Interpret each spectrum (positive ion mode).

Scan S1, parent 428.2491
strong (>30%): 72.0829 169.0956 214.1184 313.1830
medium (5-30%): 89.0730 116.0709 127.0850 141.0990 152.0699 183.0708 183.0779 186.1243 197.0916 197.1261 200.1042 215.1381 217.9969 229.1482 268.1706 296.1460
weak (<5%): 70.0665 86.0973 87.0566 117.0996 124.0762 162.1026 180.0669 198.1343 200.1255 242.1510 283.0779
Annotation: Ion C19H34N5O6+, likely [M+H]+ of C19H33N5O6; structure open. Class: Carboxylic acids and derivatives. Retention time: 343 s.
Assigned peaks: 116.0709 = C5H10NO2+ | 124.0762 = C7H10NO+ | 152.0699 = C8H10NO2+ | 169.0956 = C6H11N5O+• | 180.0669 = C9H10NO3+ | 183.0779 = C8H11N2O3+ | 186.1243 = C8H16N3O2+ | 197.0916 = C9H13N2O3+ | 197.1261 = C5H17N4O4+ | 200.1042 = C8H14N3O3+ | 214.1184 = C9H16N3O3+ | 242.1510 = C11H20N3O3+
Structure candidates for C19H33N5O6 [M+H]+, most likely first: 0.10 CC(C)C(N)C(=O)NC(CC(N)=O)C(=O)NC(C(=O)N1CCCC1C(=O)O)C(C)C (in silico) | 0.06 CC(C)C(NC(=O)C(N)CC(N)=O)C(=O)NC(C(=O)N1CCCC1C(=O)O)C(C)C (in silico) | 0.84 other

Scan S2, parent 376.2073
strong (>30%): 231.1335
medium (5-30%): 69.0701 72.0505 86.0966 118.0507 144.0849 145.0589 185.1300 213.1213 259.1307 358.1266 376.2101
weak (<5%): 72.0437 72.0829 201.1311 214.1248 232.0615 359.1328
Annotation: Ion C16H30N3O7+, likely [M+H]+ of C16H29N3O7; structure open. Retention time: 355 s.
Assigned peaks: 69.0701 = C5H9+ | 86.0966 = C5H12N+ | 118.0507 = C4H8NO3+ | 185.1300 = C9H17N2O2+ | 231.1335 = C10H19N2O4+ | 259.1307 = C11H19N2O5+ | 376.2101 = precursor
Structure candidates for C16H29N3O7 [M+H]+, most likely first: 0.07 CCC(C)C(NC(=O)C(N)CC(O)C(=O)O)C(=O)NC(C(=O)O)C(C)C (in silico) | 0.04 CC(C)CC(NC(=O)C(N)CC(O)C(=O)O)C(=O)NC(C(=O)O)C(C)C (in silico) | 0.89 other

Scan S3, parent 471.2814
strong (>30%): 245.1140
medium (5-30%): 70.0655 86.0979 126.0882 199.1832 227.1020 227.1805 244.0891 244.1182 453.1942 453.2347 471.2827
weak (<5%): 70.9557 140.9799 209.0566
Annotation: Ion C22H39N4O7+, likely [M+H]+ of C22H38N4O7; structure open. Class: Polypeptides. Retention time: 358 s.
Assigned peaks: 70.0655 = C4H8N+ | 227.1020 = C10H15N2O4+ | 227.1805 = C17H23+ | 244.1182 = C11H18NO5+ | 245.1140 = C10H17N2O5+ | 471.2827 = precursor

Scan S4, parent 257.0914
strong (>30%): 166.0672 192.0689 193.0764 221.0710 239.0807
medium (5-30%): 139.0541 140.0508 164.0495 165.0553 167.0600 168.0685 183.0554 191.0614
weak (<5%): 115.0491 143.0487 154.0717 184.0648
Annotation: Ion C14H13N2O3+, likely [M+H]+ of C14H12N2O3; structure open. Retention time: 359 s.
Assigned peaks: 139.0541 = C11H7+ | 140.0508 = C10H6N+ | 165.0553 = C9H9O3+ | 167.0600 = C11H7N2+ | 168.0685 = C11H8N2+• | 183.0554 = C11H7N2O+ | 191.0614 = C13H7N2+ | 192.0689 = C13H8N2+• | 193.0764 = C13H9N2+ | 221.0710 = C14H9N2O+ | 239.0807 = C14H11N2O2+
Structure candidates for C14H12N2O3 [M+H]+, most likely first: 0.13 dichotomine A, CC(O)c1nc(C(=O)O)cc2c1[nH]c1ccccc12 | 0.08 O=C(O)c1cccc2c1Nc1cccc(CO)c1N2 (in silico) | 0.79 other

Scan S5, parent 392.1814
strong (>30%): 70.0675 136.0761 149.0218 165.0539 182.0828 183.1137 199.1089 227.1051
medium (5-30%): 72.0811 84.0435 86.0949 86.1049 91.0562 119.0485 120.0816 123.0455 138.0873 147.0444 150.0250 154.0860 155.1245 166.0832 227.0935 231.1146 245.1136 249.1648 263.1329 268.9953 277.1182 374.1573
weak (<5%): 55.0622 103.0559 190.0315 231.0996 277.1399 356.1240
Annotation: The ion is C19H26N3O6+. Retention time: 360 s.
Assigned peaks: 72.0811 = C4H10N+ | 84.0435 = C4H6NO+ | 119.0485 = C8H7O+ | 120.0816 = C8H10N+ | 136.0761 = C8H10NO+ | 138.0873 = C3H12N3O3+ | 147.0444 = C9H7O2+ | 154.0860 = C8H12NO2+ | 165.0539 = C9H9O3+ | 166.0832 = C4H12N3O4+ | 182.0828 = C12H10N2+• | 183.1137 = C9H15N2O2+ | 199.1089 = C9H15N2O3+ | 227.0935 = C14H13NO2+• | 227.1051 = C13H13N3O+• | 231.1146 = C13H15N2O2+ | 245.1136 = C10H17N2O5+ | 277.1182 = C14H17N2O4+

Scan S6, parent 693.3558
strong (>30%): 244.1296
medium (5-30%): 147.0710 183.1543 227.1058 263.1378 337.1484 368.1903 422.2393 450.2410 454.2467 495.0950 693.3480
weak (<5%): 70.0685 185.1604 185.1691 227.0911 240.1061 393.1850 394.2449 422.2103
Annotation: Ion C34H50N6NaO8+, likely [2M+Na]+ of C17H25N3O4; structure open. Class: Polypeptides. Another ion of the same compound would help confirm this. Retention time: 361 s.
Assigned peaks: 368.1903 = C14H27N5NaO5+

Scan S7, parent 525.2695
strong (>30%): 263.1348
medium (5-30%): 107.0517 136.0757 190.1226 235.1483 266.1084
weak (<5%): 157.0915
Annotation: The ion is C28H37N4O6+. Class: Carboxylic acids and derivatives. Retention time: 362 s.
Assigned peaks: 136.0757 = C8H10NO+ | 190.1226 = C12H16NO+ | 235.1483 = C18H19+ | 263.1348 = C9H19N4O5+

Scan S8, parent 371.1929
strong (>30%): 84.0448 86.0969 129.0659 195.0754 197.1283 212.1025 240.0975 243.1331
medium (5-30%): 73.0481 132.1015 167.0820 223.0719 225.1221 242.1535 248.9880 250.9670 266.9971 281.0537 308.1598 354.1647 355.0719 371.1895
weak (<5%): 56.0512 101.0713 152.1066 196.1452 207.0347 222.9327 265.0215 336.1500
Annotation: Ion C16H27N4O6+, likely [M+H]+ of C16H26N4O6; structure open. Retention time: 363 s.
Assigned peaks: 84.0448 = C4H6NO+ | 86.0969 = C5H12N+ | 101.0713 = C4H9N2O+ | 129.0659 = C5H9N2O2+ | 132.1015 = C6H14NO2+ | 152.1066 = C9H14NO+ | 167.0820 = C8H11N2O2+ | 195.0754 = C9H11N2O3+ | 197.1283 = C10H17N2O2+ | 212.1025 = C9H14N3O3+ | 223.0719 = C10H11N2O4+ | 225.1221 = C11H17N2O3+ | 240.0975 = C10H14N3O4+ | 243.1331 = C11H19N2O4+ | 308.1598 = C15H22N3O4+ | 354.1647 = C16H24N3O6+ | 371.1895 = precursor

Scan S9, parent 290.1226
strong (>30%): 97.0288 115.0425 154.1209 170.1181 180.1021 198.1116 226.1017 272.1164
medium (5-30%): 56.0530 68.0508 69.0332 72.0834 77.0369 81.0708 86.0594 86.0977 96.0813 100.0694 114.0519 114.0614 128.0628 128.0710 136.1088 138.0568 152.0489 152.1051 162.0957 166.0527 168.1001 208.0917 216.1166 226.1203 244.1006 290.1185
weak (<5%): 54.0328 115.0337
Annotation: Ion C12H20NO7+, likely [M+H]+ of C12H19NO7; structure open. Retention time: 372 s.
Assigned peaks: 54.0328 = C3H4N+ | 69.0332 = C4H5O+ | 81.0708 = C6H9+ | 86.0594 = C4H8NO+ | 86.0977 = C5H12N+ | 96.0813 = C6H10N+ | 97.0288 = C5H5O2+ | 115.0425 = C8H5N+• | 128.0710 = C6H10NO2+ | 152.0489 = C11H6N+ | 170.1181 = C9H16NO2+ | 180.1021 = C10H14NO2+ | 198.1116 = C10H16NO3+

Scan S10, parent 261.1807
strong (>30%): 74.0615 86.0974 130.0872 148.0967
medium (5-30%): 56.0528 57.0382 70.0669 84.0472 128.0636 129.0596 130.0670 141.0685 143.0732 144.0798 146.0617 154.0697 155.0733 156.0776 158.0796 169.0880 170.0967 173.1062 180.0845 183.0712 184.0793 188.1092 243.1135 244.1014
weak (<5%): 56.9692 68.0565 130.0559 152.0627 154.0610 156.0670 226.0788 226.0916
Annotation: Ion C12H25N2O4+, likely [M+H]+ of C12H24N2O4; structure open. Class: Carboxylic acids and derivatives. Retention time: 373 s.
Assigned peaks: 86.0974 = C5H12N+ | 130.0872 = C6H12NO2+ | 144.0798 = C10H10N+ | 148.0967 = C6H14NO3+

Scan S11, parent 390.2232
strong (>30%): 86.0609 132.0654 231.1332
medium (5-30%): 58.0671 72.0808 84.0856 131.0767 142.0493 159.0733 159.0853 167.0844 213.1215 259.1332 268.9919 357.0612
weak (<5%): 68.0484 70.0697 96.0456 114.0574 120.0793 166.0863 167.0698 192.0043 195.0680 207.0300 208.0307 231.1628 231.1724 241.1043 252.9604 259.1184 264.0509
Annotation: Ion C17H32N3O7+, likely [M+H]+ of C17H31N3O7; structure open. Retention time: 377 s.
Assigned peaks: 72.0808 = C4H10N+ | 86.0609 = C4H8NO+ | 132.0654 = C5H10NO3+ | 142.0493 = C6H8NO3+ | 231.1332 = C10H19N2O4+ | 241.1043 = C7H17N2O7+ | 259.1332 = C16H19O3+

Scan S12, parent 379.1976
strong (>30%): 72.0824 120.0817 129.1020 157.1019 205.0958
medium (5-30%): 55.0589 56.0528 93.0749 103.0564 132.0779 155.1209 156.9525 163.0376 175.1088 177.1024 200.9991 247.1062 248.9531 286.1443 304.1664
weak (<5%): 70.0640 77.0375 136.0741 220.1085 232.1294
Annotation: Ion C18H27N4O5+, likely [M+H]+ of C18H26N4O5; structure open. Class: Polypeptides. Retention time: 379 s.
Assigned peaks: 120.0817 = C8H10N+ | 129.1020 = C6H13N2O+ | 157.1019 = C12H13+ | 175.1088 = C7H15N2O3+ | 177.1024 = C10H13N2O+ | 286.1443 = C17H20NO3+ | 304.1664 = C16H22N3O3+
Structure candidates for C18H26N4O5 [M+H]+, most likely first: 0.16 CC(C)C(NC(=O)CNC(=O)C(N)Cc1ccccc1)C(=O)NCC(=O)O (in silico) | 0.84 other

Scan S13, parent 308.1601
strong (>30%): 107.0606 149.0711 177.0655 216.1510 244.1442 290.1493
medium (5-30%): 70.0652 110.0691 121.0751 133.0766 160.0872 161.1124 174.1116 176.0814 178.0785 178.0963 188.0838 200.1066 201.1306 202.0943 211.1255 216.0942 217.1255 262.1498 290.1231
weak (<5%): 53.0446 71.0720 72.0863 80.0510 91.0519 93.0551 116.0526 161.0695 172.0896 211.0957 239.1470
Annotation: Ion C15H22N3O4+, likely [M+H]+ of C15H21N3O4; structure open. Class: Carboxylic acids and derivatives. Retention time: 389 s.
Assigned peaks: 70.0652 = C4H8N+ | 93.0551 = C3H9O3+ | 107.0606 = C6H7N2+ | 121.0751 = C7H9N2+ | 133.0766 = C8H9N2+ | 149.0711 = C8H9N2O+ | 160.0872 = C9H10N3+ | 174.1116 = C8H16NO3+ | 176.0814 = C9H10N3O+ | 177.0655 = C9H9N2O2+ | 178.0785 = C14H10+• | 188.0838 = C12H12O2+• | 200.1066 = C13H14NO+ | 216.1510 = C13H18N3+ | 244.1442 = C14H18N3O+ | 290.1493 = C15H20N3O3+

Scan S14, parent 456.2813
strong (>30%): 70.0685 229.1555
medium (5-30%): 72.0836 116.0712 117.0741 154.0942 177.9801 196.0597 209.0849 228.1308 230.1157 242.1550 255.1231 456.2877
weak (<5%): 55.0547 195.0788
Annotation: Ion C21H38N5O6+, likely [M+H]+ of C21H37N5O6; structure open. Retention time: 393 s.
Assigned peaks: 116.0712 = C5H10NO2+ | 196.0597 = C9H10NO4+ | 209.0849 = C14H11NO+• | 228.1308 = C5H18N5O5+ | 229.1555 = C11H21N2O3+ | 242.1550 = C16H20NO+ | 255.1231 = C13H19O5+ | 456.2877 = precursor
Structure candidates for C21H37N5O6 [M+H]+, most likely first: 0.05 CC(C)CC(NC(=O)C1CCCN1C(=O)C(CCC(N)=O)NC(=O)C(N)C(C)C)C(=O)O (in silico) | 0.05 CCC(C)C(NC(=O)C1CCCN1C(=O)C(CCC(N)=O)NC(=O)C(N)C(C)C)C(=O)O (in silico) | 0.90 other

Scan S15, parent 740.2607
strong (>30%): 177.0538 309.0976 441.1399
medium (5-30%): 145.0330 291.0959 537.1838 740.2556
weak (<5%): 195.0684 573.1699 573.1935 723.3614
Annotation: Ion C30H46NO20+, likely [M+NH4]+ of C30H42O20; structure open. Class: Cinnamic acids and derivatives. Retention time: 395 s.
Assigned peaks: 177.0538 = C10H9O3+ | 309.0976 = C15H17O7+ | 441.1399 = C20H25O11+ | 537.1838 = C22H33O15+ | 740.2556 = precursor
Structure candidates for C30H42O20 [M+NH4]+, most likely first: 0.14 COc1cc(C=CC(=O)OCC2OC(OC3C(OC4OCC(O)C(O)C4O)COC(OC(CO)C(O)C(O)C=O)C3O)C(O)C2O)ccc1O | 0.13 COc1cc(C=CC(=O)OCC2OC(OC3C(O)COC(OC4COC(O)C(O)C4O)C3O)C(OC3OCC(O)C(O)C3O)C2O)ccc1O | 0.07 COc1cc(C=CC(=O)OCC2OC(OC3C(O)COC(OC4COC(OC5COC(O)C(O)C5O)C(O)C4O)C3O)C(O)C2O)ccc1O | 0.03 COc1cc(C=CC(=O)OCC2OC(OC3C(OC4OCC(OC5OCC(O)C(O)C5O)C(O)C4O)COC(O)C3O)C(O)C2O)ccc1O | 0.63 other

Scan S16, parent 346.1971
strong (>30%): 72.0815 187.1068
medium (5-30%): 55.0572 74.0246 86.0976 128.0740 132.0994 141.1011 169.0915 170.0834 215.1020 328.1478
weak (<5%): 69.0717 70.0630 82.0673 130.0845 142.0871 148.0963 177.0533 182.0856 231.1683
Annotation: Ion C15H28N3O6+, likely [M+H]+ of C15H27N3O6; structure open. Retention time: 401 s.
Assigned peaks: 72.0815 = C4H10N+ | 74.0246 = C2H4NO2+ | 86.0976 = C5H12N+ | 170.0834 = C11H10N2+• | 187.1068 = C8H15N2O3+ | 215.1020 = C9H15N2O4+

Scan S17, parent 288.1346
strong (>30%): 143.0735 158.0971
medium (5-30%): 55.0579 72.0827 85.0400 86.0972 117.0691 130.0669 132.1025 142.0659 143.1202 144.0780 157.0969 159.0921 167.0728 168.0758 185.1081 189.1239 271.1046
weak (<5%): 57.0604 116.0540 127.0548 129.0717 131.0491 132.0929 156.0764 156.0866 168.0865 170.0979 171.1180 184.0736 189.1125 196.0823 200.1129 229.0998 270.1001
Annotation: The ion is C15H18N3O3+. Class: Carboxylic acids and derivatives. Retention time: 402 s.
Assigned peaks: 85.0400 = C3H5N2O+ | 86.0972 = C5H12N+ | 117.0691 = C9H9+ | 127.0548 = C10H7+ | 131.0491 = C9H7O+ | 142.0659 = C10H8N+ | 143.0735 = C10H9N+• | 157.0969 = C7H13N2O2+ | 158.0971 = C11H12N+ | 159.0921 = C10H11N2+ | 167.0728 = C12H9N+• | 168.0758 = C7H10N3O2+ | 170.0979 = C12H12N+ | 185.1081 = C12H13N2+

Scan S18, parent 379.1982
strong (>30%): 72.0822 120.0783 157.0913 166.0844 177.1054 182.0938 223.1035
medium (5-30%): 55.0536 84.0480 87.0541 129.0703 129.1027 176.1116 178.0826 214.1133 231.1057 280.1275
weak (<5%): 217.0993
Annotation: Ion C18H27N4O5+, likely [M+H]+ of C18H26N4O5; structure open. Class: Polypeptides. Retention time: 402 s.
Assigned peaks: 55.0536 = C4H7+ | 129.0703 = C10H9+ | 129.1027 = C6H13N2O+ | 178.0826 = C5H12N3O4+ | 223.1035 = C6H15N4O5+ | 231.1057 = C17H13N+• | 280.1275 = C13H18N3O4+
Structure candidates for C18H26N4O5 [M+H]+, most likely first: 0.19 CC(C)C(N)C(=O)NCC(=O)NCC(=O)NC(Cc1ccccc1)C(=O)O (in silico) | 0.81 other

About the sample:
Source given for the study: vinegar
MS platform: Agilent 5977B,  TripleTOF5600
Material: commercial vinegar
Title: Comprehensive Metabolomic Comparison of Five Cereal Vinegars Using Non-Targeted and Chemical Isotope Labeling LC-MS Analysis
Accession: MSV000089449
